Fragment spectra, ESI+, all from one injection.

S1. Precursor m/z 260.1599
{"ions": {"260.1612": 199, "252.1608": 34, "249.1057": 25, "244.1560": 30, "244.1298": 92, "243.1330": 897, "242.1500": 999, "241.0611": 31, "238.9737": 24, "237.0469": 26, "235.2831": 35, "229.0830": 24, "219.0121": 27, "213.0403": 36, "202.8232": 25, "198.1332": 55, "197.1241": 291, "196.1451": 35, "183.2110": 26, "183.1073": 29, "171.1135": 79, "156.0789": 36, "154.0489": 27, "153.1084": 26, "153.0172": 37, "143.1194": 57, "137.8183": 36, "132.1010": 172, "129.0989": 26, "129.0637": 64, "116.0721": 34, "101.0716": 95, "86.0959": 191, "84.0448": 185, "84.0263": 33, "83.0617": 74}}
C11H22N3O4+; most likely C11H21N3O4 as [M+H]+. No structure assigned. Likely class: Carboxylic acids and derivatives. (p = 0.95). Eluted at 0.6 min.
Peak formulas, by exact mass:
84.0448 = C4H6NO+
86.0959 = C5H12N+
101.0716 = C4H9N2O+
171.1135 = C8H15N2O2+ (loss of C3H7NO2)
242.1500 = C11H20N3O3+ (loss of H2O)
244.1298 = C10H18N3O4+ (loss of CH4)
260.1612 = precursor

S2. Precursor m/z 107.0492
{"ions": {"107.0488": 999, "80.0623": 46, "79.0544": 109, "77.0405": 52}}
Ion formula C7H7O+; adduct and structure open. (p = 1.00). Eluted at 2.2 min.
Peak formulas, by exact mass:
79.0544 = C6H7+ (loss of CO)
107.0488 = precursor

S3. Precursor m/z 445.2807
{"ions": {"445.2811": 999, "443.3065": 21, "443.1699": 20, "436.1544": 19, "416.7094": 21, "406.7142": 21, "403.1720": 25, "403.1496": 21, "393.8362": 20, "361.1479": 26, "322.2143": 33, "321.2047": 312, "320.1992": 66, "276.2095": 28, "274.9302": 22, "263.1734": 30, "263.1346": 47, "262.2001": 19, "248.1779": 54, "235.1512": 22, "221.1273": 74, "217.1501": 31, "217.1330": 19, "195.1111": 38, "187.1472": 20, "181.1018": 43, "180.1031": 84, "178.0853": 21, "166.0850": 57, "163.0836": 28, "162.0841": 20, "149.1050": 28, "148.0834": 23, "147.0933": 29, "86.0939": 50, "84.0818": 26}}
Not annotated. Eluted at 2.9 min.

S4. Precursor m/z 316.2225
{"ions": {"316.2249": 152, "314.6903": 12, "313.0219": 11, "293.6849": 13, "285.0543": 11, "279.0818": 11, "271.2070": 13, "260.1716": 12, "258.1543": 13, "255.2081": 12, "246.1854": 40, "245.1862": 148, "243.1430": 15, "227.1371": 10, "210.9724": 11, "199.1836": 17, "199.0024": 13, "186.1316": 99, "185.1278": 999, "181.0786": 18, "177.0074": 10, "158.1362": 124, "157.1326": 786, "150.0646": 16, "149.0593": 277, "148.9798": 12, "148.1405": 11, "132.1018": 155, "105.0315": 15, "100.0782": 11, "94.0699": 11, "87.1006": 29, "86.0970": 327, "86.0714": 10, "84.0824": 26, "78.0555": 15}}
C15H30N3O4+; most likely C15H29N3O4 as [M+H]+. No structure assigned. (p = 0.98). Eluted at 2.5 min.
Chance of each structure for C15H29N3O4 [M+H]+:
Ala-Leu-Leu, CC(C)CC(NC(=O)C(CC(C)C)NC(=O)C(C)N)C(=O)O: 0.07
Ala-Ile-Leu, CCC(C)C(NC(=O)C(C)N)C(=O)NC(CC(C)C)C(=O)O: 0.04
Ala-Ile-Ile, CCC(C)C(NC(=O)C(NC(=O)C(C)N)C(C)CC)C(=O)O: 0.04
Ala-Leu-Ile, CCC(C)C(NC(=O)C(CC(C)C)NC(=O)C(C)N)C(=O)O: 0.04
other: 0.81
Peak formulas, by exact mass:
86.0970 = C5H12N+
132.1018 = C6H14NO2+
149.0593 = C9H9O2+
185.1278 = C9H17N2O2+
245.1862 = C12H25N2O3+ (loss of C3H5NO)
316.2249 = precursor

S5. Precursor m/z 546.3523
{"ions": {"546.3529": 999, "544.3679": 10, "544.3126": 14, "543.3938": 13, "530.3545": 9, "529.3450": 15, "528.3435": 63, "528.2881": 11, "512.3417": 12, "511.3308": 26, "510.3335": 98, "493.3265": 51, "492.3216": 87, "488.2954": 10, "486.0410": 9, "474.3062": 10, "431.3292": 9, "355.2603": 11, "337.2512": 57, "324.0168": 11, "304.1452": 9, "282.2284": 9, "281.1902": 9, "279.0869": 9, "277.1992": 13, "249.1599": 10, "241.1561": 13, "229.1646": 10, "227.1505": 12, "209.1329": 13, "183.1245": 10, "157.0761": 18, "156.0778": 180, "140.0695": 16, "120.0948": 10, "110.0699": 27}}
Tentative: His-CA (C30H47N3O6, [M+H]+), CC(CCC(=O)NC(Cc1c[nH]cn1)C(=O)O)C1CCC2C3C(O)CC4CC(O)CCC4(C)C3CC(O)C12C, or a close isomer. Eluted at 3.7 min.
Peak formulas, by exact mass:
156.0778 = C6H10N3O2+
157.0761 = C10H9N2+
209.1329 = C16H17+
337.2512 = C22H31N3+•
355.2603 = C19H35N2O4+
492.3216 = C30H42N3O3+ (loss of 3 H2O)
493.3265 = C27H45N2O6+ (loss of C3H3N)
510.3335 = C30H44N3O4+ (loss of 2 H2O)
528.3435 = C30H46N3O5+ (loss of H2O)
546.3529 = precursor

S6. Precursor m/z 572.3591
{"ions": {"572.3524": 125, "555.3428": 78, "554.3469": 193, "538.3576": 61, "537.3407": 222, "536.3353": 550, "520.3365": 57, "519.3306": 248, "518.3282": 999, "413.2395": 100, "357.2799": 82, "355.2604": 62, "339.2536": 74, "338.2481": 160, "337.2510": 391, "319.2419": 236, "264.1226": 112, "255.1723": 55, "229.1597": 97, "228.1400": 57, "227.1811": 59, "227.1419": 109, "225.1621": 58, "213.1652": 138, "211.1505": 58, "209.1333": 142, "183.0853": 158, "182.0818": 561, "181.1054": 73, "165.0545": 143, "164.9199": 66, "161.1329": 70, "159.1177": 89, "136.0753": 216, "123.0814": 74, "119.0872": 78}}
Tentative: Tyr-CA (C33H49NO7, [M+H]+), CC(CCC(=O)NC(Cc1ccc(O)cc1)C(=O)O)C1CCC2C3C(O)CC4CC(O)CCC4(C)C3CC(O)C12C, or a close isomer. Eluted at 4.4 min.
Peak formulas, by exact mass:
136.0753 = C8H10NO+
159.1177 = C12H15+
161.1329 = C12H17+
165.0545 = C9H9O3+
182.0818 = C9H12NO3+
209.1333 = C16H17+
229.1597 = C16H21O+
264.1226 = C14H18NO4+
319.2419 = C24H31+
518.3282 = C33H44NO4+ (loss of 3 H2O)
536.3353 = C33H46NO5+ (loss of 2 H2O)
572.3524 = precursor

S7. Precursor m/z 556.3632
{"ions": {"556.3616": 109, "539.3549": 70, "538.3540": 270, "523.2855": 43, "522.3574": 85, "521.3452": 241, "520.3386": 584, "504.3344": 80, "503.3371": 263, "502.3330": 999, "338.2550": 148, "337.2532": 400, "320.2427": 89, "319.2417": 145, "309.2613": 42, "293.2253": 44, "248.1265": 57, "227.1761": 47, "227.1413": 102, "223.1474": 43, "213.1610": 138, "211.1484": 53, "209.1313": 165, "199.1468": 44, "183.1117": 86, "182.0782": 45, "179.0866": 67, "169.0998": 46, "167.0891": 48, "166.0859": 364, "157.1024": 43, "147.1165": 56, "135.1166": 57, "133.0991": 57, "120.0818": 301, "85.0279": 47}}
[M+H]+ of C33H49NO6: Phe-CA, CC(CCC(=O)NC(Cc1ccccc1)C(=O)O)C1CCC2C3C(O)CC4CC(O)CCC4(C)C3CC(O)C12C, or an isomer much like it. Likely class: Steroids and steroid derivatives. (p = 0.94). Eluted at 4.9 min.
Chance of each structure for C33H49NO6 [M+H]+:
Phe-CA, CC(CCC(=O)NC(Cc1ccccc1)C(=O)O)C1CCC2C3C(O)CC4CC(O)CCC4(C)C3CC(O)C12C: 0.43
other: 0.57
Peak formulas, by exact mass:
85.0279 = C4H5O2+
120.0818 = C8H10N+
135.1166 = C10H15+
147.1165 = C11H15+
166.0859 = C9H12NO2+
179.0866 = C14H11+
211.1484 = C16H19+
223.1474 = C17H19+
319.2417 = C24H31+
320.2427 = C16H34NO5+
337.2532 = C24H33O+
502.3330 = C33H44NO3+ (loss of 3 H2O)
504.3344 = C29H46NO6+ (loss of C4H4)
538.3540 = C33H48NO5+ (loss of H2O)
556.3616 = precursor

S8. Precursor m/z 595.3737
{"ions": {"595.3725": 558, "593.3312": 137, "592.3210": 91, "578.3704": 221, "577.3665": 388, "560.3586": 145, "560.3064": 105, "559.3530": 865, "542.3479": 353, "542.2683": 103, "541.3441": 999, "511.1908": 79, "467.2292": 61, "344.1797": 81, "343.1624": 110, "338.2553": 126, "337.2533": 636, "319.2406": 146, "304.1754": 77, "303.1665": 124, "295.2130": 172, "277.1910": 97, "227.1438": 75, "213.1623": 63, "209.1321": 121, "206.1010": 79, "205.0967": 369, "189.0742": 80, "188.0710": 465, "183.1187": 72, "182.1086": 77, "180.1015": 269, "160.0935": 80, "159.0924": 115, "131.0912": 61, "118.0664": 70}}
Ion formula C35H51N2O6+; adduct and structure open. Likely class: Steroids and steroid derivatives. (p = 1.00). Eluted at 4.8 min.
Peak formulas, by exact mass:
159.0924 = C10H11N2+
180.1015 = C10H14NO2+
188.0710 = C11H10NO2+
205.0967 = C11H13N2O2+
209.1321 = C16H17+
227.1438 = C16H19O+
277.1910 = C16H25N2O2+
295.2130 = C14H31O6+
304.1754 = C14H26NO6+
337.2533 = C24H33O+
541.3441 = C35H45N2O3+ (loss of 3 H2O)
559.3530 = C35H47N2O4+ (loss of 2 H2O)
577.3665 = C35H49N2O5+ (loss of H2O)
578.3704 = C35H50N2O5+•
595.3725 = precursor

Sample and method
Organism or sample type: Homo sapiens
Acquired on: impact
Preparation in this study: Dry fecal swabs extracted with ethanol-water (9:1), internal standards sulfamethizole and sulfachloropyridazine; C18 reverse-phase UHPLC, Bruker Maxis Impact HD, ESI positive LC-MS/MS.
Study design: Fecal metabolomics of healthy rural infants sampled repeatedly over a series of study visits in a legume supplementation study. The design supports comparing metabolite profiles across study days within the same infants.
Clinical group: healthy
Time: day 2
Material: feces
Method: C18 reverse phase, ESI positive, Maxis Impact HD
Extract: ethanol-water (9:1)
Study: Malawi Legume Study
